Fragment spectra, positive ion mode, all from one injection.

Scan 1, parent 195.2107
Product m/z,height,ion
55.055,4349,C4H7+
57.071,5241,C4H9+
69.070,10000,C5H9+
83.086,7580,C6H11+
89.060,2613,
92.050,4177,
97.101,7528,C7H13+
111.117,2462,C8H15+
112.967,5858,
113.964,7519,
Interpretation: The ion is C14H27+. Confidence 0.99. Eluted at 3183 s.

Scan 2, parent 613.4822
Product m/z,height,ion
67.055,3662,C5H7+
81.070,6440,C6H9+
89.060,10000,
93.070,3445,C7H9+
95.086,7378,C7H11+
107.086,3833,C8H11+
109.101,5654,C8H13+
121.101,4021,C9H13+
133.086,6250,
135.117,3718,C10H15+
Interpretation: Ion formula probably C39H65O5+. Eluted at 3186 s.

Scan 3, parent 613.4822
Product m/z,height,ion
67.055,3164,C5H7+
81.070,5684,C6H9+
89.060,10000,
93.070,3198,C7H9+
95.086,6396,C7H11+
109.101,4868,C8H13+
121.101,3684,C9H13+
133.086,5112,
133.101,3076,C10H13+
135.117,3486,C10H15+
Interpretation: Ion formula probably C39H65O5+. Eluted at 3208 s.

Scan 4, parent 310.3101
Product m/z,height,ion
57.071,4756,C4H9+
69.070,1438,C5H9+
71.086,3733,C5H11+
72.045,8945,C3H6NO+
83.086,1337,C6H11+
85.102,2242,C6H13+
114.091,1847,C6H12NO+
128.107,1948,C7H14NO+
142.122,1606,C8H16NO+
310.310,10000,precursor
Interpretation: The ion is C20H40NO+. Confidence 1.00. Eluted at 3210 s.

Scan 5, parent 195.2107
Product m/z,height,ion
55.055,3907,C4H7+
57.071,4709,C4H9+
69.070,10000,C5H9+
71.086,2273,C5H11+
83.086,7687,C6H11+
92.050,3155,
97.101,8193,C7H13+
111.117,2548,C8H15+
112.967,4017,
113.964,4861,
Interpretation: The ion is C14H27+. Confidence 0.99. Eluted at 3216 s.

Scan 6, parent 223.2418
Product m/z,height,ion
55.055,3772,C4H7+
57.071,6494,C4H9+
69.070,10000,C5H9+
71.086,3918,C5H11+
83.086,8047,C6H11+
97.101,9492,C7H13+
101.950,9873,
111.117,4092,C8H15+
155.974,4524,
160.987,4341,
Interpretation: The ion is C16H31+. Confidence 0.99. Eluted at 3223 s.

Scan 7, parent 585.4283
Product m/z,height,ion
93.070,6558,C7H9+
105.070,6797,C8H9+
107.086,5986,C8H11+
109.101,4849,C8H13+
119.086,9937,C9H11+
121.101,8276,C9H13+
133.101,7280,C10H13+
145.101,10000,C11H13+
157.101,5962,C12H13+
159.117,5308,C12H15+
Interpretation: Formula C40H56O3, ion [M+H]+. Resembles Antheraxanthin (CC(C=CC=C(C)C=CC1=C(C)CC(O)CC1(C)C)=CC=CC=C(C)C=CC=C(C)C=CC12OC1(C)CC(O)CC2(C)C) but not peak for peak; possibly an isomer. Class: Lipids and lipid-like molecules / Prenol lipids. Eluted at 3226 s.

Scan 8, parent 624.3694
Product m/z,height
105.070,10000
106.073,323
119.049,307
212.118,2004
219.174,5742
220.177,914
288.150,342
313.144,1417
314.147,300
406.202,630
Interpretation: No annotation. Eluted at 3232 s.

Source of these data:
Organism or sample type: Nelumbo nucifera
Acquired on: Q Exactive
Study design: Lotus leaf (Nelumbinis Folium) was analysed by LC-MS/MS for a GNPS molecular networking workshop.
Material: leaf
Method: Q Exactive
Dataset: Workshop molecular network
Tags: Lotus leaf (Nelumbinis Folium), GNPS
